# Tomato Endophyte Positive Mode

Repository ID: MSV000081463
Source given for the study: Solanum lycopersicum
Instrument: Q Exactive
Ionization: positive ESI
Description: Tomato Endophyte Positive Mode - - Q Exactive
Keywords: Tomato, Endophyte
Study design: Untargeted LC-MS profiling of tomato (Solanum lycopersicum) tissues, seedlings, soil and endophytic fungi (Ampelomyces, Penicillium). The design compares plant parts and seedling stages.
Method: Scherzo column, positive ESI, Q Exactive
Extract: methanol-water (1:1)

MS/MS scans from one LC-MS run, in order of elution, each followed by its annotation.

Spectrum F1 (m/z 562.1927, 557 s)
strong (>30%): 177.0549 [C10H9O3+] 314.1385 [C18H20NO4+] 163.0393 [C9H7O3+] 145.0287 [C9H5O2+]
medium (5-30%): 121.0649 [C8H9O+] 316.1182 [C17H18NO5+] 147.0443 [C9H7O2+] 127.0392 [C6H7O3+] 85.0286 [C4H5O2+] 117.0335 [C8H5O+]
weak (<5%): 137.0599 [C8H9O2+] 109.0285 154.0865 81.0338 135.0444 447.3478 97.0285 93.0701
Assignment: C27H32NO12+; most likely C27H31NO12 as [M+H]+. No structure assigned. Class: Organooxygen compounds. Confidence 0.95.

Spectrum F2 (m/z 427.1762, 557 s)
strong (>30%): 183.0291 [C8H7O5+] 147.0443 [C9H7O2+] 165.0186 [C8H5O4+] 285.0757 [C16H13O5+] 289.1070 [C16H17O5+]
medium (5-30%): 307.1176 [C16H19O6+] 191.0342 [C10H7O4+] 391.1550 [C24H23O5+ (loss of 2 H2O)] 409.1650 [C24H25O6+ (loss of H2O)] 271.0966 [C16H15O4+]
weak (<5%): 119.0493 [C8H7O+] 141.0186 109.0285 81.0337 153.0182 91.0543 179.0343 121.0648 127.0390 219.0304 133.1013 261.1117 167.0342
Assignment: C24H27O7+; most likely C24H26O7 as [M+H]+. No structure assigned. Confidence 0.91.

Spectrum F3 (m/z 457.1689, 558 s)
strong (>30%): 457.1688 [precursor] 413.1790 [C18H30NaO9+ (loss of CO2)]
medium (5-30%): 371.1685 [C16H28NaO8+ (loss of C3H2O3)] 209.1152 [C10H18NaO3+]
weak (<5%): 353.1577 [C16H26NaO7+] 237.1102 395.1684
Assignment: C19H30NaO11+; most likely C19H30O11 as [M+Na]+. No structure assigned. Confidence 0.92.

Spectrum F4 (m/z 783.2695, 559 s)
strong (>30%): 783.2693 [precursor] 413.1790 [C18H30NaO9+] 739.2796 [C33H48NaO17+ (loss of CO2)]
medium (5-30%): 349.0902 [C15H18NaO8+] 621.2175 [C28H38NaO14+] 371.1685 [C16H28NaO8+] 577.2264 535.2159 209.1153 [C10H18NaO3+] 391.1004 [C17H20NaO9+] 147.0443 [C9H7O2+]
weak (<5%): 457.1694 163.0394 [C9H7O3+] 431.1900 187.0373 [C9H8NaO3+] 373.1648 697.2619 85.0287
Assignment: C34H48NaO19+; most likely C34H48O19 as [M+Na]+. No structure assigned. Confidence 0.94.

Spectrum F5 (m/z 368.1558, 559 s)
strong (>30%): 127.0392 [C6H7O3+] 85.0287 [C4H5O2+] 97.0286 [C5H5O2+] 105.0184 [C3H5O4+] 109.0286 [C6H5O2+] 145.0498 [C6H9O4+] 159.0291 [C6H7O5+] 87.0079 [C3H3O3+]
medium (5-30%): 81.0338 [C5H5O+] 108.0446 99.0442 [C5H7O2+] 231.0500 126.0552 73.0288 [C3H5O2+] 213.0397 230.0660 248.0784 81.0702 [C6H9+] 71.0496 [C4H7O+]
weak (<5%): 129.0183 [C5H5O4+] 147.0289 117.0185 350.2037 85.0651 107.0857 91.0391 93.0697
Assignment: Ion formula C14H26NO10+; adduct and structure open. Confidence 1.00.

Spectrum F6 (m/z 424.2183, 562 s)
strong (>30%): 141.1276 [C9H17O+] 123.1170 [C9H15+]
medium (5-30%): 85.0286 [C4H5O2+] 159.1382 [C9H19O2+] 83.0858 [C6H11+] 81.0701 [C6H9+] 127.0391 [C6H7O3+] 105.0184 [C3H5O4+] 97.0286 [C5H5O2+] 109.0286 [C6H5O2+] 87.0079 [C3H3O3+]
weak (<5%): 81.0337 71.0495 145.0496 159.0291 99.0442 97.1012 231.0503
Assignment: C18H34NO10+; most likely C18H30O10 as [M+NH4]+. No structure assigned. Confidence 0.99.

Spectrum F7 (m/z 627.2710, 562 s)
strong (>30%): 177.0549 [C10H9O3+] 314.1385 [C18H20NO4+] 145.0287 [C9H5O2+] 121.0650 [C8H9O+]
weak (<5%): 117.0337 [C8H5O+] 147.0441 [C9H7O2+] 93.0701 163.0389 303.0500
Assignment: Ion formula C36H39N2O8+; adduct and structure open. Confidence 1.00.

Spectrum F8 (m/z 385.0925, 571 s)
strong (>30%): 183.0291 [C8H7O5+] 285.0757 [C16H13O5+] 265.0344 [C12H9O7+] 153.0185 [C7H5O4+]
medium (5-30%): 165.0185 [C8H5O4+] 195.0290 [C9H7O5+] 147.0443 [C9H7O2+] 273.0757 [C15H13O5+] 385.0923 [precursor] 237.0397 [C11H9O6+] 191.0342 [C10H7O4+] 113.0235 [C5H5O3+] 179.0341 [C9H7O4+] 219.0293 [C11H7O5+] 247.0241 [C12H7O6+]
weak (<5%): 205.0137 177.0185 141.0185 171.0290 282.2427 223.0243 207.0295 121.0649 119.0494 155.0341 85.0286 127.0392 367.0808
Assignment: Ion formula probably C20H17O8+. Confidence 0.85.

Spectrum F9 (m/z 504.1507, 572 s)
strong (>30%): 191.0341 [C10H7O4+] 237.0397 [C11H9O6+]
medium (5-30%): 219.0293 [C11H7O5+] 357.0976 [C19H17O7+] 195.0291 [C9H7O5+] 311.0911 [C18H15O5+] 148.0606 [C5H10NO4+] 177.0185 [C9H5O4+]
weak (<5%): 163.0392 [C9H7O3+] 209.0449 [C10H9O5+] 339.0873 [C19H15O6+] 84.0446 [C4H6NO+] 130.0502 147.0442 109.0285
Assignment: Ion formula C24H26NO11+; adduct and structure open. Confidence 0.98.

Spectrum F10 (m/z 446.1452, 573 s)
strong (>30%): 179.0342 [C9H7O4+] 299.0913 [C17H15O5+]
medium (5-30%): 197.0447 [C9H9O5+]
weak (<5%): 163.0392 137.0235 205.0497
Assignment: Ion formula probably C22H24NO9+. Confidence 0.73.

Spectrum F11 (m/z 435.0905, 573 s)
strong (>30%): 435.0906 [precursor] 391.1007 [C17H20NaO9+ (loss of CO2)]
medium (5-30%): 349.0899 [C15H18NaO8+ (loss of C3H2O3)] 187.0369 [C9H8NaO3+] 271.0428 [C9H12NaO8+] 227.0530 [C8H12NaO6+]
weak (<5%): 147.0440 81.0703 273.0753 167.0311
Assignment: C18H20NaO11+; most likely C18H20O11 as [M+Na]+. No structure assigned. Confidence 0.99.
Possible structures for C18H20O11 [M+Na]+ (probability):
- O=C(O)C=Cc1ccc(OC2OC(COC(=O)CC(=O)O)C(O)C(O)C2O)cc1 (in silico): 0.05
- O=C(O)CC(=O)OCC1OC(OC(=O)C=Cc2ccc(O)cc2)C(O)C(O)C1O (in silico): 0.05
- other: 0.90

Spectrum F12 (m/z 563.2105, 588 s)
strong (>30%): 563.2102 [precursor] 519.2202 [C25H36NaO10+ (loss of CO2)]
medium (5-30%): 315.1567 [C17H24NaO4+] 477.2079 545.1998 [C26H34NaO11+ (loss of H2O)]
weak (<5%): 501.2114 [C25H34NaO9+ (loss of CH2O3)] 287.0376 [C9H12NaO9+] 299.1621 [C17H24NaO3+] 289.0530 81.0701 271.0428 243.0479 147.0440 95.0857
Assignment: C26H36NaO12+; most likely C26H36O12 as [M+Na]+. No structure assigned. Confidence 0.95.

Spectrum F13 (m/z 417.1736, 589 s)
strong (>30%): 417.1747 [precursor] 373.1845 [C16H30NaO8+ (loss of CO2)]
medium (5-30%): 331.1731 [C14H28NaO7+ (loss of C3H2O3)] 85.0651 [C5H9O+]
weak (<5%): 355.1753 81.0702 227.0535 95.0857 195.0295 183.0293 169.1208
Assignment: C17H30NaO10+; most likely C17H30O10 as [M+Na]+. No structure assigned. Class: Fatty Acyls. Confidence 0.96.

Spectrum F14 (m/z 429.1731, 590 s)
strong (>30%): 429.1744 [precursor] 385.1844 [C17H30NaO8+ (loss of CO2)]
medium (5-30%): 343.1732 [C15H28NaO7+ (loss of C3H2O3)]
weak (<5%): 147.0445 [C9H7O2+] 227.0528 [C8H12NaO6+] 81.0701 [C6H9+] 153.0185 115.0391 181.1204 297.0751 93.0704 123.0419 183.0285
Assignment: C18H30NaO10+; most likely C18H30O10 as [M+Na]+. No structure assigned. Confidence 0.92.

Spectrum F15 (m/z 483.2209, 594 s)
strong (>30%): 289.0531 [C9H14NaO9+] 483.2214 [precursor]
medium (5-30%): 287.0374 [C9H12NaO9+] 439.2331 245.0634 [C8H14NaO7+]
weak (<5%): 147.0444 [C9H7O2+] 203.0531 163.0394 85.0652
Assignment: C22H36NaO10+; most likely C22H36O10 as [M+Na]+. No structure assigned. Confidence 0.97.
Possible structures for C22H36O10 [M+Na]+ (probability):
- CC1=C(CCC(C)O)C(C)(C)CC(OC2OC(COC(=O)CC(=O)O)C(O)C(O)C2O)C1 (in silico): 0.08
- CC(C=CC1C(C)CC(O)CC1(C)C)OC1OC(COC(=O)CC(=O)O)C(O)C(O)C1O (in silico): 0.05
- other: 0.87

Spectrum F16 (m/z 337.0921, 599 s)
strong (>30%): 163.0394 [C9H7O3+]
medium (5-30%): 337.0922 [precursor] 135.0443 [C8H7O2+] 145.0288 [C9H5O2+] 95.0493 [C6H7O+]
weak (<5%): 117.0337 81.0702 95.0857 89.0387
Assignment: C16H17O8+; most likely C16H16O8 as [M+H]+. No structure assigned. Confidence 0.80.
Possible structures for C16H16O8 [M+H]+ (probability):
- Dactylifric acid, O=C(C=Cc1ccc(O)c(O)c1)OC1C=C(C(=O)O)CC(O)C1O: 0.14
- 3-Caffeoylquinic acid lactone, O=C(C=Cc1ccc(O)c(O)c1)OC1CC2(O)CC(OC2=O)C1O: 0.09
- 4-o-caffeoylshikimic acid, O=C(C=Cc1ccc(O)c(O)c1)OC1C(O)C=C(C(=O)O)CC1O: 0.07
- O=C(C=Cc1ccc(O)c(O)c1)OC12CC(O)C(O)C(C1)OC2=O: 0.05
- other: 0.65

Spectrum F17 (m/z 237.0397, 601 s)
strong (>30%): 191.0343 [C10H7O4+ (loss of CH2O2)]
medium (5-30%): 195.0292 [C9H7O5+ (loss of C2H2O)] 163.0394 [C9H7O3+ (loss of C2H2O3)] 219.0295 [C11H7O5+ (loss of H2O)] 237.0390 [precursor] 135.0443 [C8H7O2+] 79.0546 121.0651 [C8H9O+] 135.0806
weak (<5%): 95.0493 81.0702 93.0700 209.0448 219.1382 173.1329 95.0858 123.0805 107.0856 179.1066
Assignment: Ion formula C11H9O6+; adduct and structure open. Confidence 1.00.

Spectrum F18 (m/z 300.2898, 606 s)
strong (>30%): 282.2793 [C18H36NO+ (loss of H2O)]
medium (5-30%): 179.0343 180.0375 252.2689 [C17H34N+ (loss of CH4O2)] 264.2690 [C18H34N+ (loss of 2 H2O)] 95.0857 [C7H11+] 81.0702 [C6H9+] 198.0485 83.0858 [C6H11+]
weak (<5%): 79.0546 [C6H7+] 197.0453 109.1014 [C8H13+] 93.0700 [C7H9+] 123.1173 86.0603 97.1015 107.0858 82.0655 121.1018 71.0860 163.0396
Assignment: C18H38NO2+; most likely C18H37NO2 as [M+H]+. No structure assigned. Class: Organooxygen compounds. Confidence 1.00.

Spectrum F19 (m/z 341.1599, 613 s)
strong (>30%): 111.0807 [C7H11O+] 341.1590 [precursor] 183.0291 [C8H7O5+] 139.1120 [C9H15O+]
medium (5-30%): 285.0764 93.0701 [C7H9+] 149.0963 [C10H13O+] 219.1387 [C14H19O2+] 81.0702 [C6H9+] 109.1015 [C8H13+] 209.0789 165.0183 [C8H5O4+] 107.0858 [C8H11+] 179.1066 [C11H15O2+] 139.0757 [C8H11O2+] 133.1012 [C10H13+] 97.0649 [C6H9O+] 119.0857 [C9H11+] 85.0286 [C4H5O2+] 163.0394 [C9H7O3+] 121.1013 [C9H13+] 237.1495 [C14H21O3+] 95.0857 [C7H11+] 81.0337 [C5H5O+] 123.1173 [C9H15+] 105.0699 [C8H9+] 95.0494 [C6H7O+] 91.0544 [C7H7+]
Assignment: Ion formula C17H25O7+; adduct and structure open. Confidence 0.92.

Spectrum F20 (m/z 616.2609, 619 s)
strong (>30%): 147.0443 [C9H7O2+]
medium (5-30%): 187.1332 [C10H19O3+] 133.1013 [C10H13+] 169.1226 [C10H17O2+] 151.1120 [C10H15O+] 85.0650 [C5H9O+] 333.1699 [C19H25O5+] 119.0493 [C8H7O+] 163.0392 [C9H7O3+]
weak (<5%): 71.0495 [C4H7O+] 109.1013 [C8H13+] 91.0544 [C7H7+] 395.0977 127.0390 447.3472 107.0858 85.0287 105.0700
Assignment: C28H42NO14+; most likely C28H38O14 as [M+NH4]+. No structure assigned. Confidence 0.99.

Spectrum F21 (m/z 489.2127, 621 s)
strong (>30%): 81.0338 [C5H5O+] 489.2122 [precursor] 91.0544 [C7H7+] 109.0287 [C6H5O2+] 107.0494 [C7H7O+] 81.0702 [C6H9+] 79.0546 [C6H7+] 129.0701 [C10H9+] 145.0651 [C10H9O+] 171.0807 [C12H11O+] 105.0701 [C8H9+] 93.0701 [C7H9+] 259.1697 [C17H23O2+] 159.0809 [C11H11O+] 117.0701 [C9H9+] 143.0860 [C11H11+] 157.0653 [C11H9O+] 85.0287 [C4H5O2+] 131.0494 [C9H7O+] 127.0393 [C6H7O3+]
medium (5-30%): 183.0808 [C13H11O+] 185.0963 [C13H13O+] 95.0858 [C7H11+] 128.0623 [C10H8+•] 131.0858 [C10H11+] 121.0287 [C7H5O2+] 95.0493 [C6H7O+] 141.0701 [C11H9+]
Assignment: Ion formula probably C26H33O9+. Another ion of the same compound would help confirm this. Confidence 0.68.

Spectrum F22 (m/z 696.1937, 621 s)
strong (>30%): 163.0394 [C9H7O3+ caffeoyl acylium]
medium (5-30%): 135.0443 [C8H7O2+] 145.0287 [C9H5O2+]
weak (<5%): 117.0337 [C8H5O+] 89.0387 [C7H5+] 499.1248 [C25H23O11+]
Assignment: 3,4,5-tricaffeoylquinic acid, C34H30O15, [M+NH4]+, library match (level 2). SMILES O=C(C=Cc1ccc(O)c(O)c1)OC1CC(O)(C(=O)O)CC(OC(=O)C=Cc2ccc(O)c(O)c2)C1OC(=O)C=Cc1ccc(O)c(O)c1
